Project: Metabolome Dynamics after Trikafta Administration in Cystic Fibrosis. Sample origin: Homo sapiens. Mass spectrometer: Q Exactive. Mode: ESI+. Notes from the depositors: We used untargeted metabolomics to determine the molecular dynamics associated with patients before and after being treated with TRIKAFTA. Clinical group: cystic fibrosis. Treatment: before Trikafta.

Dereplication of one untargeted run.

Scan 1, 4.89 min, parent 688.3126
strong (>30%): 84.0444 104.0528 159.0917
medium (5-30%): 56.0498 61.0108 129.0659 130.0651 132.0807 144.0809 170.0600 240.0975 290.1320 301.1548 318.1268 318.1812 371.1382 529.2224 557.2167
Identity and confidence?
Fragment formulas: 159.0917 C10H11N2+, 104.0528 C4H10NS+. Ion C32H46N7O8S+, likely [M+H]+ of C32H45N7O8S; structure open. Class: Carboxylic acids and derivatives.
Ranked candidates for C32H45N7O8S [M+H]+: CSCCC(NC(=O)C(CCC(N)=O)NC(=O)C1CCC(=O)N1)C(=O)NC(Cc1c[nH]c2ccccc12)C(=O)NC(CC(C)C)C(=O)O (in silico), p=14%; CCC(C)C(NC(=O)C(Cc1c[nH]c2ccccc12)NC(=O)C(CCSC)NC(=O)C(CCC(N)=O)NC(=O)C1CCC(=O)N1)C(=O)O (in silico), p=6%; not listed, p=80%

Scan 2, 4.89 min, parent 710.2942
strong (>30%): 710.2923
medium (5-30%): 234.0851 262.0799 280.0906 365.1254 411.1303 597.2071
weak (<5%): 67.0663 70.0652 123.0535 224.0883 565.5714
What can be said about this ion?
Ion C32H45N7NaO8S+, likely [M+Na]+ of C32H45N7O8S; structure open. This ion alone may not settle the call.

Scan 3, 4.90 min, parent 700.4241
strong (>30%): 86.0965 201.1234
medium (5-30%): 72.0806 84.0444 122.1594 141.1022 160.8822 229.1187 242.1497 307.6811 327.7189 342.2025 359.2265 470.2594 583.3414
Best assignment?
Peaks explained: 470.2594 C21H36N5O7+, 242.1497 C11H20N3O3+, 201.1234 C9H17N2O3+, 141.1022 C7H13N2O+, 86.0965 C5H12N+, 84.0444 C4H6NO+. Ion C32H58N7O10+, likely [M+H]+ of C32H57N7O10; structure open.

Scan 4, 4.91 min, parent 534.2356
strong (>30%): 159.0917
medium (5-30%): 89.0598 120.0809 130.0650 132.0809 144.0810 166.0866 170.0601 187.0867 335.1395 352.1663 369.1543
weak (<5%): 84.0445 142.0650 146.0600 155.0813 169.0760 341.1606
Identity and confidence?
Ion C28H32N5O6+, likely [M+H]+ of C28H31N5O6; structure open.
Ranked candidates for C28H31N5O6 [M+H]+: CC(NC(=O)C1CCC(=O)N1)C(=O)NC(Cc1c[nH]c2ccccc12)C(=O)NC(Cc1ccccc1)C(=O)O (in silico), p=17%; not listed, p=83%

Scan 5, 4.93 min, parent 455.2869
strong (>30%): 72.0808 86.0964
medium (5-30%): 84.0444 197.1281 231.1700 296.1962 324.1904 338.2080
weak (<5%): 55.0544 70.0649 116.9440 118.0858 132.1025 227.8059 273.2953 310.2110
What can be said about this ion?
Fragment formulas: 338.2080 C17H28N3O4+, 231.1700 C11H23N2O3+, 197.1281 C10H17N2O2+, 86.0964 C5H12N+, 84.0444 C4H6NO+, 72.0808 C4H10N+. Composition C22H39N4O6+; not identified further.

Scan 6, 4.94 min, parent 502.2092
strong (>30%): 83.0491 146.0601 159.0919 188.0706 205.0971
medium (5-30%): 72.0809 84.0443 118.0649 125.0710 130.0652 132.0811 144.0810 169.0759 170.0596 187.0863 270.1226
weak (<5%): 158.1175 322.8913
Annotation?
Ion C27H28N5O5+, likely [M+H]+ of C27H27N5O5; structure open. Class: Carboxylic acids and derivatives.
Ranked candidates for C27H27N5O5 [M+H]+: O=C1CCC(C(=O)NC(Cc2c[nH]c3ccccc23)C(=O)NC(Cc2c[nH]c3ccccc23)C(=O)O)N1 (in silico), p=14%; not listed, p=86%

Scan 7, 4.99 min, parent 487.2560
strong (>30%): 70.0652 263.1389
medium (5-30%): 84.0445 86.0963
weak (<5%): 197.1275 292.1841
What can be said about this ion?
Composition C25H35N4O6+; not identified further.

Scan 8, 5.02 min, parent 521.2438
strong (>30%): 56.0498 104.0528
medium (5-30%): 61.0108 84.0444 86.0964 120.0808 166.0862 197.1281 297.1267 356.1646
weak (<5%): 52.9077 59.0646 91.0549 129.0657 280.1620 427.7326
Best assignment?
Fragments: 120.0808 C8H10N+, 104.0528 C4H10NS+, 61.0108 C2H5S+, 56.0498 C3H6N+. Ion C25H37N4O6S+, likely [M+H]+ of C25H36N4O6S; structure open. Class: Polypeptides.

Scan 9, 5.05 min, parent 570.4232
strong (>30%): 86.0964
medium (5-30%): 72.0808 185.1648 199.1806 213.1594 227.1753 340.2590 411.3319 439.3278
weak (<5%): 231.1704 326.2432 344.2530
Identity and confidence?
Ion C29H56N5O6+, likely [M+H]+ of C29H55N5O6; structure open.

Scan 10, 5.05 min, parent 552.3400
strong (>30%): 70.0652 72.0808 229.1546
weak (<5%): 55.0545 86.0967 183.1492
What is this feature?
Fragments: 229.1546 C11H21N2O3+, 70.0652 C4H8N+. Composition C27H46N5O7+; not identified further.

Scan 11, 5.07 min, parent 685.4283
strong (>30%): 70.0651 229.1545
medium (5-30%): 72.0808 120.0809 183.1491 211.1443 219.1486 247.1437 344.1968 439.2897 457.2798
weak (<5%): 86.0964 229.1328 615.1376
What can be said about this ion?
Ion C36H57N6O7+, likely [M+H]+ of C36H56N6O7; structure open.

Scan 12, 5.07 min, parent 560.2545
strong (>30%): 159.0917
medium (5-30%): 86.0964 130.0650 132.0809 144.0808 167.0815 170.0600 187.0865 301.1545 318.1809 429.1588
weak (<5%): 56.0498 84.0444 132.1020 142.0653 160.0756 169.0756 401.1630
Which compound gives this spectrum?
Main product ions: 159.0917 C10H11N2+, 132.0809 C9H10N+, 86.0964 C5H12N+. Ion C27H38N5O6S+, likely [M+H]+ of C27H37N5O6S; structure open. Class: Polypeptides.
Ranked candidates for C27H37N5O6S [M+H]+: CCC(C)C(NC(=O)C(Cc1c[nH]c2ccccc12)NC(=O)C(CCSC)NC(=O)C1CCC(=O)N1)C(=O)O (in silico), p=18%; not listed, p=82%

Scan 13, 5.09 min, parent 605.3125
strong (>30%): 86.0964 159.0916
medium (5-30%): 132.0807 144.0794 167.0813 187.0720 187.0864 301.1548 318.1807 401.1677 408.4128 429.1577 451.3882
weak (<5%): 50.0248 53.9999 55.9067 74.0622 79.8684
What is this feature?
Peaks explained: 159.0916 C10H11N2+, 86.0964 C5H12N+. Ion C29H45N6O6S+, likely [M+H]+ of C29H44N6O6S; structure open. Class: Polypeptides.

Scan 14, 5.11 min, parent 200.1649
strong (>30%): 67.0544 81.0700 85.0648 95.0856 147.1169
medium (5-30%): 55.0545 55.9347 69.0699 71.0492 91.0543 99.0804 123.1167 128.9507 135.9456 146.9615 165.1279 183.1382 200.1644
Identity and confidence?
Fragments: 95.0856 C7H11+, 81.0700 C6H9+. Composition C11H22NO2+; not identified further.

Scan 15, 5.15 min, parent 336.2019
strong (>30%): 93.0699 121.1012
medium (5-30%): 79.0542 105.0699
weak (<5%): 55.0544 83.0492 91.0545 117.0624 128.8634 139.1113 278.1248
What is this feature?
Assigned ions: 121.1012 C9H13+, 93.0699 C7H9+, 79.0542 C6H7+. Ion C15H30NO7+, likely [M+NH4]+ of C15H26O7; structure open.

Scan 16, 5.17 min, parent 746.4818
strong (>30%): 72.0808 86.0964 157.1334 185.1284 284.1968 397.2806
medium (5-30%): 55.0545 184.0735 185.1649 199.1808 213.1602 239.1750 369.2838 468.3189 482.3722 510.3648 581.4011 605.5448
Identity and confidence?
Ion C38H64N7O8+, likely [M+H]+ of C38H63N7O8; structure open. Class: Polypeptides.

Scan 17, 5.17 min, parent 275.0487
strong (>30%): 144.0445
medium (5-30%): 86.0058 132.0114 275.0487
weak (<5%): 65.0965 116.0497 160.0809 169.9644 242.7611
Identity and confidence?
Fragment formulas: 144.0445 C9H6NO+, 132.0114 C4H6NO2S+. Ion C13H11N2O3S+, likely [M+H]+ of C13H10N2O3S; structure open.
Ranked candidates for C13H10N2O3S [M+H]+: Indolokine A4, O=C(C1=NC(C(=O)O)CS1)c1c[nH]c2ccccc12, p=49%; not listed, p=51%

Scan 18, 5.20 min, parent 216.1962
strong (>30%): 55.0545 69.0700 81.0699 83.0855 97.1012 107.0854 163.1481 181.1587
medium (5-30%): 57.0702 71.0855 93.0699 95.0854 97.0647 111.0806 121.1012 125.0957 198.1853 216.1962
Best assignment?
Composition C12H26NO2+; not identified further. Class: Fatty Acyls.

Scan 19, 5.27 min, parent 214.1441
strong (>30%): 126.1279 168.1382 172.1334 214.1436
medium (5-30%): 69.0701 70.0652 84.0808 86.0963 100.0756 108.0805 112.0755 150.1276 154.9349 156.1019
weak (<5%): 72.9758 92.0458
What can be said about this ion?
Peaks explained: 172.1334 C9H18NO2+, 168.1382 C10H18NO+, 150.1276 C10H16N+, 126.1279 C8H16N+. Ion C11H20NO3+, likely [M+H]+ of C11H19NO3; structure open.
Ranked candidates for C11H19NO3 [M+H]+: 4-methyl-2-[[(Z)-4-oxopent-2-en-2-yl]amino]pentanoic acid, CC(=O)C=C(C)NC(CC(C)C)C(=O)O, p=30%; CCC(C)C(NC(C)=CC(C)=O)C(=O)O (in silico), p=3%; not listed, p=67%

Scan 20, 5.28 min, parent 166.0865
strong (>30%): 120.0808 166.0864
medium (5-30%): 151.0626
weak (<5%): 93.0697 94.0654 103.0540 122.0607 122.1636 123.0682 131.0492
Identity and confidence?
Assigned ions: 131.0492 C9H7O+, 120.0808 C8H10N+. Ion C9H12NO2+, likely [M+H]+ of C9H11NO2; structure open.
Ranked candidates for C9H11NO2 [M+H]+: Phenylalanine, NC(Cc1ccccc1)C(=O)O, p=37%; not listed, p=63%

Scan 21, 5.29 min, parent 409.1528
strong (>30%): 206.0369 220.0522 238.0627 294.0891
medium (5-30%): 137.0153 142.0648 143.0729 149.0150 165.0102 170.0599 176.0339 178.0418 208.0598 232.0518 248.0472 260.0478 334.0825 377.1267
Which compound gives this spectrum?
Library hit: amlodipine; C20H25ClN2O5; [M+H]+; c1(Cl)ccccc1C1C(C(=O)OC)=C(C)NC(COCCN)=C1C(=O)OCC.

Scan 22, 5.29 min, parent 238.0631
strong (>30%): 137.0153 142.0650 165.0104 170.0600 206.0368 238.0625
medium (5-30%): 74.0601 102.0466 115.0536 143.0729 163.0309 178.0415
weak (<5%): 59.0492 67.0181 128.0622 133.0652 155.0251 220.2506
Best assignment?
Peaks explained: 206.0368 C11H9ClNO+, 178.0415 C10H9ClN+, 170.0600 C11H8NO+, 165.0104 C9H6ClO+, 142.0650 C10H8N+, 137.0153 C8H6Cl+. Ion C12H13ClNO2+, likely [M+H]+ of C12H12ClNO2; structure open.

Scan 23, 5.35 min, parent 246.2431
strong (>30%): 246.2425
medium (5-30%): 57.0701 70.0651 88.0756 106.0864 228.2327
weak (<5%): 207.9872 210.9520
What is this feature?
Main product ions: 228.2327 C14H30NO+, 57.0701 C4H9+. Composition C14H32NO2+; not identified further.

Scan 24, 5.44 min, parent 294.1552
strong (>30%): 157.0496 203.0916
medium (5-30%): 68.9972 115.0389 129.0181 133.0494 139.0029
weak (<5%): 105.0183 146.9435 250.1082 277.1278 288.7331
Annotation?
[M+NH4]+, C12H20O7, CCOC(=O)CC(O)(CC(=O)OCC)C(=O)OCC, Triethyl citrate [level 2]

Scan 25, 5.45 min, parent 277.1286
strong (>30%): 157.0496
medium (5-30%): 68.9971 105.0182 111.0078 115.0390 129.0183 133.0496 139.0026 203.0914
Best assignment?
Level 2: Triethyl citrate | C12H20O7 | [M+H]+ | CCOC(=O)CC(O)(CC(=O)OCC)C(=O)OCC

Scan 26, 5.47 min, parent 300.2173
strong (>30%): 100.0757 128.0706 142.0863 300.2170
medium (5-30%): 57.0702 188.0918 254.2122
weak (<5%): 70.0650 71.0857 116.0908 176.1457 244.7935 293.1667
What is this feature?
Fragment formulas: 142.0863 C7H12NO2+, 128.0706 C6H10NO2+. Ion C16H30NO4+, likely [M+H]+ of C16H29NO4; structure open.
Ranked candidates for C16H29NO4 [M+H]+: 4-(2-ethylhexoxy)-4-oxo-2-pyrrolidin-1-ylbutanoic acid, CCCCC(CC)COC(=O)CC(C(=O)O)N1CCCC1, p=22%; CCCCC(CC)COC(=O)CCN1CCCC1C(=O)O (in silico), p=8%; not listed, p=70%

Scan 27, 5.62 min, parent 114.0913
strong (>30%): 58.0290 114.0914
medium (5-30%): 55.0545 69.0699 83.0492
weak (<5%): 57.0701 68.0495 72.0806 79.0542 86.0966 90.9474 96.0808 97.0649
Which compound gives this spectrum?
Fragments: 83.0492 C5H7O+, 58.0290 C2H4NO+, 55.0545 C4H7+. Composition C6H12NO+; not identified further. May be an in-source fragment.

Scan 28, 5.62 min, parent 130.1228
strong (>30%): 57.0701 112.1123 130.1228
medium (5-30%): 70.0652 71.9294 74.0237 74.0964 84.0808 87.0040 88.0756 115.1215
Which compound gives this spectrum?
Composition C7H16NO+; not identified further. May be an in-source fragment.

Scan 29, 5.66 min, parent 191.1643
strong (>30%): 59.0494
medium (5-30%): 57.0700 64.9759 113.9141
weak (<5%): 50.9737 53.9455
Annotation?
Assigned ions: 59.0494 C3H7O+, 57.0700 C4H9+. Ion C10H23O3+, likely [M+H]+ of C10H22O3; structure open.
Ranked candidates for C10H22O3 [M+H]+: 3-(3-butoxypropoxy)propan-1-ol, CCCCOCCCOCCCO (in silico), p=13%; 3-[3-(2-methylpropoxy)propoxy]propan-1-ol, CC(C)COCCCOCCCO, p=4%; not listed, p=83%
